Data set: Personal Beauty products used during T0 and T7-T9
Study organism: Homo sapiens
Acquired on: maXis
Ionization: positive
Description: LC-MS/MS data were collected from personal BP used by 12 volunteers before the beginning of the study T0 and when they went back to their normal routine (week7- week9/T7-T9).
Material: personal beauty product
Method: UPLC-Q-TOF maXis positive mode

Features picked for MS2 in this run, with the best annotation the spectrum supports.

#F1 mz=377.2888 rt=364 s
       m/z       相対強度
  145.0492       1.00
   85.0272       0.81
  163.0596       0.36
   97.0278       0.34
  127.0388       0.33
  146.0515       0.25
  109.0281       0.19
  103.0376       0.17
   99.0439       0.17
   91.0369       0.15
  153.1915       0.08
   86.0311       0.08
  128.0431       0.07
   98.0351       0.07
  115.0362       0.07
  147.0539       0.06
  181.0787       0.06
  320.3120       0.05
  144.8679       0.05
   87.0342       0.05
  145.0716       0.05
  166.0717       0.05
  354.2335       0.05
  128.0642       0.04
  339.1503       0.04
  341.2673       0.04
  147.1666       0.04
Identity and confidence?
C20H41O6+; most likely C20H40O6 as [M+H]+. No structure assigned. Likely class: Fatty Acyls. (p = 0.95).
Structure candidates for C20H40O6 [M+H]+, most likely first: 2-(hydroxymethyl)-6-tetradecoxyoxane-3,4,5-triol, CCCCCCCCCCCCCCOC1OC(CO)C(O)C(O)C1O: 0.50 | 2-[(1R)-1,2-dihydroxyethyl]-5-tetradecoxyoxolane-3,4-diol, CCCCCCCCCCCCCCOC1OC(C(O)CO)C(O)C1O: 0.04 | none of these: 0.46
Annotated peaks: 85.0272: C4H5O2+ | 97.0278: C5H5O2+ | 99.0439: C5H7O2+ | 103.0376: C4H7O3+ | 109.0281: C6H5O2+ | 127.0388: C6H7O3+ | 145.0492: C6H9O4+ | 163.0596: C6H11O5+ | 341.2673: C20H37O4+ (2 H2O lost)

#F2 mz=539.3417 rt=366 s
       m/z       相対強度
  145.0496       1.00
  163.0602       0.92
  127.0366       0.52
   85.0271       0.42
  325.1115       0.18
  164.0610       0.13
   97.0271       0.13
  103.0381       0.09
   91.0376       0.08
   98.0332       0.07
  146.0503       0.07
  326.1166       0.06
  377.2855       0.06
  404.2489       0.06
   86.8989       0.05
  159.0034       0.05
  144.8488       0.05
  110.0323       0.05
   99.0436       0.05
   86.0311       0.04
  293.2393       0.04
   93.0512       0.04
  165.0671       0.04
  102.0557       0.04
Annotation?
C26H51O11+; most likely C26H50O11 as [M+H]+. No structure assigned. (p = 0.92).
Structure candidates for C26H50O11 [M+H]+, most likely first: CCCCCCCCCCCCCCOC1OC(CO)C(OC2OC(CO)C(O)C(O)C2O)C(O)C1O: 0.05 | CCCCCCCCCCCCCCOC1OC(COC2OC(CO)C(O)C(O)C2O)C(O)C(O)C1O: 0.04 | CCCCCCCCCCCCCCOC1OC(CO)C(O)C(O)C1OC1OC(CO)C(O)C(O)C1O: 0.04 | none of these: 0.87
Annotated peaks: 85.0271: C4H5O2+ | 91.0376: C3H7O3+ | 97.0271: C5H5O2+ | 99.0436: C5H7O2+ | 103.0381: C4H7O3+ | 145.0496: C6H9O4+ | 163.0602: C6H11O5+ | 325.1115: C12H21O10+

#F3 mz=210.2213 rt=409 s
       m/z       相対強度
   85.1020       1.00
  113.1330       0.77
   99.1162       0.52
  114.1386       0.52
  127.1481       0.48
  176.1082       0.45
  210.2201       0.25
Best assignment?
Composition C14H28N+; not identified further. (p = 0.92).
Annotated peaks: 85.1020: C6H13+ | 99.1162: C7H15+ | 113.1330: C8H17+ (C6H11N lost) | 127.1481: C9H19+ (C5H9N lost) | 210.2201: precursor

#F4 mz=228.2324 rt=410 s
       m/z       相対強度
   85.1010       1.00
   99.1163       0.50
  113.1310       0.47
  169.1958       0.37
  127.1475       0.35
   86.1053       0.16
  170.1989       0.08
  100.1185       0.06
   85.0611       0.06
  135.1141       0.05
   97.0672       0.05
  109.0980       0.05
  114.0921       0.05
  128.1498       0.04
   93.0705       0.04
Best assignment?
Composition C14H30NO+; not identified further. (p = 1.00).
Annotated peaks: 85.1010: C6H13+ | 93.0705: C7H9+ | 99.1163: C7H15+ | 113.1310: C8H17+ | 114.0921: C6H12NO+ | 127.1475: C9H19+ | 169.1958: C12H25+ (C2H5NO lost)

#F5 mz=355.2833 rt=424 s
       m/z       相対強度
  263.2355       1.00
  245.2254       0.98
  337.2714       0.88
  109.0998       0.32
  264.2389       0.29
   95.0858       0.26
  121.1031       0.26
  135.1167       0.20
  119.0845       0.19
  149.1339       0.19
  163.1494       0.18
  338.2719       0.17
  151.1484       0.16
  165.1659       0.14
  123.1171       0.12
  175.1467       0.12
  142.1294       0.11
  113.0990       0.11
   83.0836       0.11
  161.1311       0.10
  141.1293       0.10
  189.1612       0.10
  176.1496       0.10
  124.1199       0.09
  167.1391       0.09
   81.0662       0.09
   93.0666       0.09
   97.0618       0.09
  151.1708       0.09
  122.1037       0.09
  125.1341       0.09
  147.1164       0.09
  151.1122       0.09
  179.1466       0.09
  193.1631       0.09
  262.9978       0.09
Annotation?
[M+H]+ of C21H38O4. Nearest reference: MG 18:2; the fit is partial. Double-bond position and branching are not determined. (monoacylglycerol).
Annotated peaks: 95.0858: C7H11+ | 109.0998: C8H13+ | 119.0845: C9H11+ | 123.1171: C9H15+ | 135.1167: C10H15+ | 147.1164: C11H15+ | 151.1122: C10H15O+ | 151.1484: C11H19+ | 161.1311: C12H17+ | 163.1494: C12H19+ | 175.1467: C13H19+ | 245.2254: C18H29+ | 263.2355: C18H31O+ (C3H8O3 lost) | 337.2714: C21H37O3+ (H2O lost)
